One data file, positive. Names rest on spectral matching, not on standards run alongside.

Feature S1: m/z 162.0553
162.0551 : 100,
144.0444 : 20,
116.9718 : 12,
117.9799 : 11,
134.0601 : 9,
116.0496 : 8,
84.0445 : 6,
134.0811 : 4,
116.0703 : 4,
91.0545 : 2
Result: Ion C9H8NO2+, likely [M+H]+ of C9H7NO2; structure open. Eluted at 1.7 min.
Peaks: 91.0545 C7H7+ loss of C2HNO2; 116.0496 C8H6N+ loss of CH2O2; 134.0601 C8H8NO+ loss of CO; 144.0444 C9H6NO+ loss of H2O; 162.0551 precursor
Ranked candidates for C9H7NO2 [M+H]+: 2,4-Quinolinediol, Oc1cc(O)c2ccccc2n1 6%; 2,8-Quinolinediol, O=c1ccc2cccc(O)c2[nH]1 6%; quinoline-2,6-diol, Oc1ccc2nc(O)ccc2c1 5%; not listed 83%

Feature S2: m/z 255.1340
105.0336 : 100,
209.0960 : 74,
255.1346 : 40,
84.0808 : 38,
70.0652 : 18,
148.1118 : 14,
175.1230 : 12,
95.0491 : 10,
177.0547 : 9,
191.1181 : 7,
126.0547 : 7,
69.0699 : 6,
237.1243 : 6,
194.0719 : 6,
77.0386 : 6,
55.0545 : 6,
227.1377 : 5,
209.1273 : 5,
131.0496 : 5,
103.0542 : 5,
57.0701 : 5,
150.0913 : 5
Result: Ion formula C12H19N2O4+; adduct and structure open. May be an in-source fragment. Eluted at 1.8 min.
Peaks: 55.0545 C4H7+; 57.0701 C4H9+; 69.0699 C5H9+; 70.0652 C4H8N+; 77.0386 C6H5+; 84.0808 C5H10N+; 95.0491 C6H7O+; 103.0542 C8H7+; 105.0336 C7H5O+; 126.0547 C6H8NO2+; 131.0496 C9H7O+; 148.1118 C10H14N+; 150.0913 C9H12NO+; 175.1230 C11H15N2+ loss of CH4O4; 177.0547 C10H9O3+ loss of C2H10N2O; 191.1181 C11H15N2O+ loss of CH2O2 + H2O; 209.1273 C11H17N2O2+ loss of CH2O2; 227.1377 C11H19N2O3+ loss of CO; 237.1243 C12H17N2O3+ loss of H2O; 255.1346 precursor

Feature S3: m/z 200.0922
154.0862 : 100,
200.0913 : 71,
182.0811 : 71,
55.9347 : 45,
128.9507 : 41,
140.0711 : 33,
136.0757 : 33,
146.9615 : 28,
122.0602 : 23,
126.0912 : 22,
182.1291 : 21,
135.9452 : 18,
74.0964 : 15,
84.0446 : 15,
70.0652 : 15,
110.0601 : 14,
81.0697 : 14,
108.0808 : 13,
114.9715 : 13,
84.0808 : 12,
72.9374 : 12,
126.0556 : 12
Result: Ion formula C9H14NO4+; adduct and structure open. Eluted at 1.8 min.
Peaks: 70.0652 C4H8N+; 81.0697 C6H9+; 84.0446 C4H6NO+; 84.0808 C5H10N+; 108.0808 C7H10N+ loss of C2H4O4; 110.0601 C6H8NO+ loss of C3H6O3; 122.0602 C7H8NO+ loss of C2H6O3; 126.0556 C6H8NO2+ loss of C3H6O2; 126.0912 C7H12NO+ loss of C2H2O3; 136.0757 C8H10NO+ loss of CH2O2 + H2O; 140.0711 C7H10NO2+ loss of C2H4O2; 154.0862 C8H12NO2+ loss of CH2O2; 182.0811 C9H12NO3+ loss of H2O; 200.0913 precursor

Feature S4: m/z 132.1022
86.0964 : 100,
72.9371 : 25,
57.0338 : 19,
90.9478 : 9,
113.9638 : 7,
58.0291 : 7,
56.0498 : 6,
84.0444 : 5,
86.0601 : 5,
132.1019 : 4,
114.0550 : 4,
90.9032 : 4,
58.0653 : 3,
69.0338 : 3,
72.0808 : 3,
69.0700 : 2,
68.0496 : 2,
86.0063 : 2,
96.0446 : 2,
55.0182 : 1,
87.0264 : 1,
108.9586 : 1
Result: Ion formula C6H14NO2+; adduct and structure open. Likely class: Carboxylic acids and derivatives. May be an in-source fragment. Eluted at 1.8 min.
Peaks: 56.0498 C3H6N+ loss of C3H8O2; 57.0338 C3H5O+ loss of C3H9NO; 58.0291 C2H4NO+ loss of C4H10O; 84.0444 C4H6NO+ loss of C2H8O; 86.0601 C4H8NO+ loss of C2H6O; 86.0964 C5H12N+ loss of CH2O2; 132.1019 precursor

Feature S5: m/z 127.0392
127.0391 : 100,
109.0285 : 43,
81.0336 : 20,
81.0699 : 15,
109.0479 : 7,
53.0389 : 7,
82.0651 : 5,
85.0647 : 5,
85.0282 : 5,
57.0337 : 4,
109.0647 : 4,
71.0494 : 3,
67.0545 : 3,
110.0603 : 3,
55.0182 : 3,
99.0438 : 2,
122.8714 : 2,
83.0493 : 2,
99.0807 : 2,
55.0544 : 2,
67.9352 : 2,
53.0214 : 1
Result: Ion formula C6H7O3+; adduct and structure open. Eluted at 1.9 min.
Peaks: 53.0389 C4H5+ loss of C2H2O3; 55.0182 C3H3O+ loss of C3H4O2; 55.0544 C4H7+ loss of C2O3; 57.0337 C3H5O+ loss of C3H2O2; 71.0494 C4H7O+ loss of C2O2; 81.0336 C5H5O+ loss of CH2O2; 83.0493 C5H7O+ loss of CO2; 85.0282 C4H5O2+ loss of C2H2O; 99.0438 C5H7O2+ loss of CO; 109.0285 C6H5O2+ loss of H2O; 127.0391 precursor

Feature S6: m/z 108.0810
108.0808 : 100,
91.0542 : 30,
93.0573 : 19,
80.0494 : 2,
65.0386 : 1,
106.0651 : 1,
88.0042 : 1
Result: Ion C7H10N+, likely [M+H]+ of C7H9N; structure open. Eluted at 1.9 min.
Peaks: 65.0386 C5H5+ loss of C2H5N; 80.0494 C5H6N+ loss of C2H4; 91.0542 C7H7+ loss of NH3; 93.0573 C6H7N+•; 108.0808 precursor
Ranked candidates for C7H9N [M+H]+: o-Toluidine, Cc1ccccc1N 17%; 4-Methylaniline, Cc1ccc(N)cc1 13%; not listed 70%

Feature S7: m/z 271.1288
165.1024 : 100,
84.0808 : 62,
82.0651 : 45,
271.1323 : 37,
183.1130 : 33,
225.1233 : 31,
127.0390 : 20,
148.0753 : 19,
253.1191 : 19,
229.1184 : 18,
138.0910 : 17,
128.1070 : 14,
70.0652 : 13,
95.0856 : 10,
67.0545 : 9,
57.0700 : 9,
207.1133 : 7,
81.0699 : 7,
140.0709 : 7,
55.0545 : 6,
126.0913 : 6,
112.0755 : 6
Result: Ion formula C12H19N2O5+; adduct and structure open. Eluted at 2.0 min.
Peaks: 55.0545 C4H7+; 57.0700 C4H9+; 67.0545 C5H7+; 70.0652 C4H8N+; 81.0699 C6H9+; 82.0651 C5H8N+; 84.0808 C5H10N+; 95.0856 C7H11+; 112.0755 C6H10NO+; 126.0913 C7H12NO+; 127.0390 C6H7O3+; 128.1070 C7H14NO+; 138.0910 C8H12NO+; 140.0709 C7H10NO2+; 148.0753 C9H10NO+; 165.1024 C9H13N2O+; 183.1130 C9H15N2O2+ loss of C3H4O3; 207.1133 C11H15N2O2+ loss of CH2O2 + H2O; 225.1233 C11H17N2O3+ loss of CH2O2; 229.1184 C10H17N2O4+ loss of C2H2O; 253.1191 C12H17N2O4+ loss of H2O

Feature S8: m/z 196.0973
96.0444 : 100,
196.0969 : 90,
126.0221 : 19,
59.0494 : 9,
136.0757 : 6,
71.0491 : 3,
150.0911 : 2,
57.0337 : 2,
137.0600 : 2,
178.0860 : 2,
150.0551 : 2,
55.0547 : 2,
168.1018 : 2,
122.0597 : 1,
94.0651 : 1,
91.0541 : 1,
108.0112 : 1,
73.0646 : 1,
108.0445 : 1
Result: Ion formula C10H14NO3+; adduct and structure open. Eluted at 2.0 min.
Peaks: 59.0494 C3H7O+; 96.0444 C5H6NO+; 136.0757 C8H10NO+ loss of C2H4O2; 196.0969 precursor

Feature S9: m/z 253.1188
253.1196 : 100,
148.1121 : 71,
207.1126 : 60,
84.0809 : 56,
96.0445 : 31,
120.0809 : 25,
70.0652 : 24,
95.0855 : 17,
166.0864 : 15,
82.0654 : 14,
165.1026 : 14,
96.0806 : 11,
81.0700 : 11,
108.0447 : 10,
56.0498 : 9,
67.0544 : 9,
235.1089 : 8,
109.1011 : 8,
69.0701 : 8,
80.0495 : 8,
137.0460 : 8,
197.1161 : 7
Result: Ion formula C12H17N2O4+; adduct and structure open. Eluted at 2.0 min.
Peaks: 56.0498 C3H6N+; 67.0544 C5H7+; 69.0701 C5H9+; 70.0652 C4H8N+; 80.0495 C5H6N+; 81.0700 C6H9+; 82.0654 C5H8N+; 84.0809 C5H10N+; 95.0855 C7H11+; 96.0445 C5H6NO+; 96.0806 C6H10N+; 108.0447 C6H6NO+; 109.1011 C8H13+; 120.0809 C8H10N+; 148.1121 C10H14N+; 165.1026 C9H13N2O+ loss of C3H4O3; 166.0864 C9H12NO2+ loss of C3H5NO2; 197.1161 C11H17O3+ loss of CN2O; 207.1126 C11H15N2O2+ loss of CH2O2; 235.1089 C12H15N2O3+ loss of H2O; 253.1196 precursor

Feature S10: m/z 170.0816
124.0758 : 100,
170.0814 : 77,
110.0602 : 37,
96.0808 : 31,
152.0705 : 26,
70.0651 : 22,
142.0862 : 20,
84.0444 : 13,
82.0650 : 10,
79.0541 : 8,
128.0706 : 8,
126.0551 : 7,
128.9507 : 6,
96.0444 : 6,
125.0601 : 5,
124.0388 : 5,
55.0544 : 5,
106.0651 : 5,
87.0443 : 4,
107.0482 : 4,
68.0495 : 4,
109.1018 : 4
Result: Ion formula C8H12NO3+; adduct and structure open. Eluted at 2.1 min.
Peaks: 55.0544 C4H7+; 70.0651 C4H8N+; 79.0541 C6H7+ loss of C2H5NO3; 82.0650 C5H8N+ loss of C3H4O3; 84.0444 C4H6NO+ loss of C4H6O2; 87.0443 C4H7O2+ loss of C4H5NO; 96.0444 C5H6NO+ loss of C3H6O2; 96.0808 C6H10N+ loss of C2H2O3; 106.0651 C7H8N+ loss of CH2O2 + H2O; 110.0602 C6H8NO+ loss of C2H4O2; 124.0388 C6H6NO2+ loss of C2H6O; 124.0758 C7H10NO+ loss of CH2O2; 125.0601 C7H9O2+ loss of CH3NO; 126.0551 C6H8NO2+ loss of C2H4O; 128.0706 C6H10NO2+ loss of C2H2O; 142.0862 C7H12NO2+ loss of CO; 152.0705 C8H10NO2+ loss of H2O; 170.0814 precursor

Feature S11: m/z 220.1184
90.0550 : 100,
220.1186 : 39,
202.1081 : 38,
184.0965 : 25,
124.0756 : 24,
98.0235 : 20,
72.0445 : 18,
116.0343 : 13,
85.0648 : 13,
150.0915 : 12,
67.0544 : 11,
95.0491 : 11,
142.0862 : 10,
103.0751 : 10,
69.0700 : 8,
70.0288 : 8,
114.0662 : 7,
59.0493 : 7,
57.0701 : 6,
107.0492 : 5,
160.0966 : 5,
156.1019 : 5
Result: [M+H]+, C9H17NO5, CC(C)(CO)C(O)C(=O)NCCC(=O)O, pantothenic acid [level 2]. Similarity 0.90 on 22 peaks. Eluted at 2.1 min.
Peaks: 57.0701 C4H9+; 59.0493 C3H7O+; 67.0544 C5H7+; 69.0700 C5H9+; 70.0288 C3H4NO+; 72.0445 C3H6NO+; 85.0648 C5H9O+; 90.0550 C3H8NO2+; 95.0491 C6H7O+; 98.0235 C4H4NO2+; 103.0751 C5H11O2+; 116.0343 C4H6NO3+; 124.0756 C7H10NO+ loss of C2H8O4; 142.0862 C7H12NO2+ loss of C2H6O3; 156.1019 C8H14NO2+ loss of CH2O2 + H2O; 160.0966 C7H14NO3+ loss of C2H4O2; 184.0965 C9H14NO3+ loss of 2 H2O; 202.1081 C9H16NO4+ loss of H2O; 220.1186 precursor

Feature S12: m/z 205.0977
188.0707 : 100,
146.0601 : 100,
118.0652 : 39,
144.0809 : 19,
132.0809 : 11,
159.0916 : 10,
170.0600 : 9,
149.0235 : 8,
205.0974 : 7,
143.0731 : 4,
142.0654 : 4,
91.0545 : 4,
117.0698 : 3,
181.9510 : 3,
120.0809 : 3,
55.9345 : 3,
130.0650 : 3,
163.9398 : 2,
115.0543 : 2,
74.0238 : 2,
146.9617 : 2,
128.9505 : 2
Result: [M+H]+, C11H12N2O2, NC(Cc1c[nH]c2ccccc12)C(=O)O, Tryptophan [level 2]. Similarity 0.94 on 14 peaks. Eluted at 2.1 min.
Peaks: 74.0238 C2H4NO2+; 91.0545 C7H7+; 115.0543 C9H7+ loss of C2H6N2O2; 117.0698 C9H9+ loss of C2H4N2O2; 118.0652 C8H8N+ loss of C3H5NO2; 130.0650 C9H8N+ indolylmethyl (quinolinium); 132.0809 C9H10N+ loss of C2H3NO2; 142.0654 C10H8N+ loss of CH5NO2; 144.0809 C10H10N+ loss of CH3NO2; 146.0601 C9H8NO+ loss of C2H5NO; 159.0916 C10H11N2+ tryptophan immonium; 170.0600 C11H8NO+ loss of H2O + NH3; 188.0707 C11H10NO2+ loss of NH3; 205.0974 precursor

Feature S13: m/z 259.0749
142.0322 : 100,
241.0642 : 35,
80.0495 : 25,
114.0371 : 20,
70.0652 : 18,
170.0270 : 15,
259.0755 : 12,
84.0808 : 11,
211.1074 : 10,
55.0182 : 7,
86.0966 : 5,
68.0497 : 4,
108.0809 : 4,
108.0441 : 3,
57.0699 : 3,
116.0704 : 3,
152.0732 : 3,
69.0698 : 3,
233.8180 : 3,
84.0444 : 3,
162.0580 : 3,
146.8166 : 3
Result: Ion C10H15N2O4S+, likely [M+H]+ of C10H14N2O4S; structure open. Eluted at 2.2 min.
Peaks: 55.0182 C3H3O+; 68.0497 C4H6N+; 70.0652 C4H8N+; 80.0495 C5H6N+; 84.0808 C5H10N+; 86.0966 C5H12N+; 114.0371 C5H8NS+; 142.0322 C6H8NOS+; 170.0270 C7H8NO2S+ loss of C3H7NO2; 211.1074 C10H15N2O3+ loss of OS; 241.0642 C10H13N2O3S+ loss of H2O; 259.0755 precursor

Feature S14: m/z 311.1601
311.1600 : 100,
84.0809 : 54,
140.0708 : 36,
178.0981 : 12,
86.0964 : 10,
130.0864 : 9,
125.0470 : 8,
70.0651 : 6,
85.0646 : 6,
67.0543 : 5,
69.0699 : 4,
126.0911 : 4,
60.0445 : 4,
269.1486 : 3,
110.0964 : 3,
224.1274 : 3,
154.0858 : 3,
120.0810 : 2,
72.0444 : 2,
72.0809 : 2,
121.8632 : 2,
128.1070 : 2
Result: Ion C15H23N2O5+, likely [M+H]+ of C15H22N2O5; structure open. Eluted at 2.3 min.
Peaks: 60.0445 C2H6NO+; 67.0543 C5H7+; 69.0699 C5H9+; 70.0651 C4H8N+; 72.0444 C3H6NO+; 84.0809 C5H10N+; 85.0646 C5H9O+; 86.0964 C5H12N+; 110.0964 C7H12N+; 120.0810 C8H10N+; 125.0470 C6H7NO2+•; 126.0911 C7H12NO+; 130.0864 C6H12NO2+; 140.0708 C7H10NO2+; 154.0858 C8H12NO2+; 178.0981 C11H14O2+•; 224.1274 C12H18NO3+ loss of C3H5NO2; 269.1486 C13H21N2O4+ loss of C2H2O; 311.1600 precursor
Ranked candidates for C15H22N2O5 [M+H]+: COc1cn(CCCCC(NC(C)=O)C(=O)O)c(C)cc1=O (in silico) 7%; CCc1c(O)c(=O)ccn1CCCCC(NC(C)=O)C(=O)O (in silico) 3%; not listed 90%

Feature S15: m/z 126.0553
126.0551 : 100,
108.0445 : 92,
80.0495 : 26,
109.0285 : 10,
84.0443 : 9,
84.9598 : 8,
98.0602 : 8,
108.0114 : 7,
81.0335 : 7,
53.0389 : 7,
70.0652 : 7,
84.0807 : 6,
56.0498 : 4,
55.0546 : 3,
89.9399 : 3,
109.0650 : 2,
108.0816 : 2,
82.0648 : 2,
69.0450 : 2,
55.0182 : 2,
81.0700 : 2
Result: Ion formula C6H8NO2+; adduct and structure open. Eluted at 2.3 min.
Peaks: 53.0389 C4H5+ loss of C2H3NO2; 70.0652 C4H8N+ loss of C2O2; 80.0495 C5H6N+ loss of CH2O2; 81.0335 C5H5O+ loss of CH3NO; 84.0443 C4H6NO+ loss of C2H2O; 98.0602 C5H8NO+ loss of CO; 108.0445 C6H6NO+ loss of H2O; 109.0285 C6H5O2+ loss of NH3; 126.0551 precursor

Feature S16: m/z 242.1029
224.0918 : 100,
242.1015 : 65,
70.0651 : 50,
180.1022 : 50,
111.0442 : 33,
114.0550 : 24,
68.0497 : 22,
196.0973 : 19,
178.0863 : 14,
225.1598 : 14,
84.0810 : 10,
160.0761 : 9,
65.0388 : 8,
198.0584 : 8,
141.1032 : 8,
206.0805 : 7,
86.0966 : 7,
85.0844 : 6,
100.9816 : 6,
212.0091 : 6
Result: Ion C11H16NO5+, likely [M+H]+ of C11H15NO5; structure open. Eluted at 2.3 min.
Peaks: 65.0388 C5H5+; 68.0497 C4H6N+; 70.0651 C4H8N+; 84.0810 C5H10N+; 86.0966 C5H12N+; 111.0442 C6H7O2+; 114.0550 C5H8NO2+; 160.0761 C10H10NO+ loss of CH6O4; 178.0863 C10H12NO2+ loss of CH2O2 + H2O; 180.1022 C10H14NO2+ loss of CH2O3; 196.0973 C10H14NO3+ loss of CH2O2; 206.0805 C11H12NO3+ loss of 2 H2O; 224.0918 C11H14NO4+ loss of H2O; 242.1015 precursor

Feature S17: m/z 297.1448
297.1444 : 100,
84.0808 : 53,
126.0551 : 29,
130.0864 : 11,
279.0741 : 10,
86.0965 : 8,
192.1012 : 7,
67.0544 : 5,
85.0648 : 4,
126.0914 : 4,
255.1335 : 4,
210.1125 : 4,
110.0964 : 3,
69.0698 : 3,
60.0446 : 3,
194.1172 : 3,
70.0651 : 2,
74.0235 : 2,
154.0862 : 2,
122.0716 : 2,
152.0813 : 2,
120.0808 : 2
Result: Ion C14H21N2O5+, likely [M+H]+ of C14H20N2O5; structure open. Eluted at 2.4 min.
Peaks: 60.0446 C2H6NO+; 67.0544 C5H7+; 69.0698 C5H9+; 70.0651 C4H8N+; 74.0235 C2H4NO2+; 84.0808 C5H10N+; 85.0648 C5H9O+; 86.0965 C5H12N+; 110.0964 C7H12N+; 126.0551 C6H8NO2+; 126.0914 C7H12NO+; 130.0864 C6H12NO2+; 154.0862 C8H12NO2+; 192.1012 C11H14NO2+; 194.1172 C11H16NO2+; 210.1125 C11H16NO3+ loss of C3H5NO2; 255.1335 C12H19N2O4+ loss of C2H2O; 297.1444 precursor
Ranked candidates for C14H20N2O5 [M+H]+: CC(=O)NC(CCCCn1ccc(=O)c(O)c1C)C(=O)O (in silico) 10%; CC(=O)NC(CCCCn1cc(O)c(=O)cc1C)C(=O)O (in silico) 7%; not listed 83%

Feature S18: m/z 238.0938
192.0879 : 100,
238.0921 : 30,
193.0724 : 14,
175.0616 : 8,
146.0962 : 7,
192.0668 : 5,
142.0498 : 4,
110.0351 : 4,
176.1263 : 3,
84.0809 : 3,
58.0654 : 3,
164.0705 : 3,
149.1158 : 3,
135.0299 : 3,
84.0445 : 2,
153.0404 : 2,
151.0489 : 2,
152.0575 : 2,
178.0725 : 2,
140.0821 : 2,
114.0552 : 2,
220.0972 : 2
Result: Ion C9H12N5O3+, likely [M+H]+ of C9H11N5O3; structure open. Eluted at 2.4 min.
Peaks: 142.0498 C6H8NO3+ loss of C3H4N4; 175.0616 C8H7N4O+ loss of CH5NO2; 192.0879 C8H10N5O+ loss of CH2O2; 193.0724 C8H9N4O2+ loss of CH3NO; 238.0921 precursor
Ranked candidates for C9H11N5O3 [M+H]+: 2-[(6-oxo-1,7-dihydropurin-2-yl)amino]butanoic acid, CCC(Nc1nc2nc[nH]c2c(=O)[nH]1)C(=O)O 24%; CC(C)(Nc1nc2nc[nH]c2c(=O)[nH]1)C(=O)O 3%; not listed 73%

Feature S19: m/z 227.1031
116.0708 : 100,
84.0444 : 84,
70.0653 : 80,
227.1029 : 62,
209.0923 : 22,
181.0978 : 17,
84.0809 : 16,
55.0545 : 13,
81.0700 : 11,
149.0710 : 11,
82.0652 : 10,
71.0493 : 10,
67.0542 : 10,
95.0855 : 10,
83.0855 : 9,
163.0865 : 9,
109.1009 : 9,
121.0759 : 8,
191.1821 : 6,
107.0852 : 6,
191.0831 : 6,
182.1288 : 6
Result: Formula C10H14N2O4, ion [M+H]+. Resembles PyroGlu-Pro (O=C1CCC(C(=O)N2CCCC2C(=O)O)N1) but not peak for peak; possibly an isomer. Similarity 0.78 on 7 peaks. Eluted at 2.4 min.
Peaks: 70.0653 C4H8N+; 84.0444 C4H6NO+; 84.0809 C5H10N+; 116.0708 C5H10NO2+; 181.0978 C9H13N2O2+ loss of CH2O2; 209.0923 C10H13N2O3+ loss of H2O; 227.1029 precursor

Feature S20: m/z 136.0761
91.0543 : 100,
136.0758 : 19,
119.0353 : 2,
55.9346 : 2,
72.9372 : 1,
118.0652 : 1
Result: Ion formula C8H10NO+; adduct and structure open. Likely class: Benzene and substituted derivatives. Eluted at 2.4 min.
Peaks: 91.0543 C7H7+ loss of CH3NO; 136.0758 precursor

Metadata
Species: Mus musculus
Acquired on: Q Exactive
Sample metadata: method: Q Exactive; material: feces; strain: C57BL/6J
Title: Hyperglycemic Gut Antibiotic Resilience
Keywords: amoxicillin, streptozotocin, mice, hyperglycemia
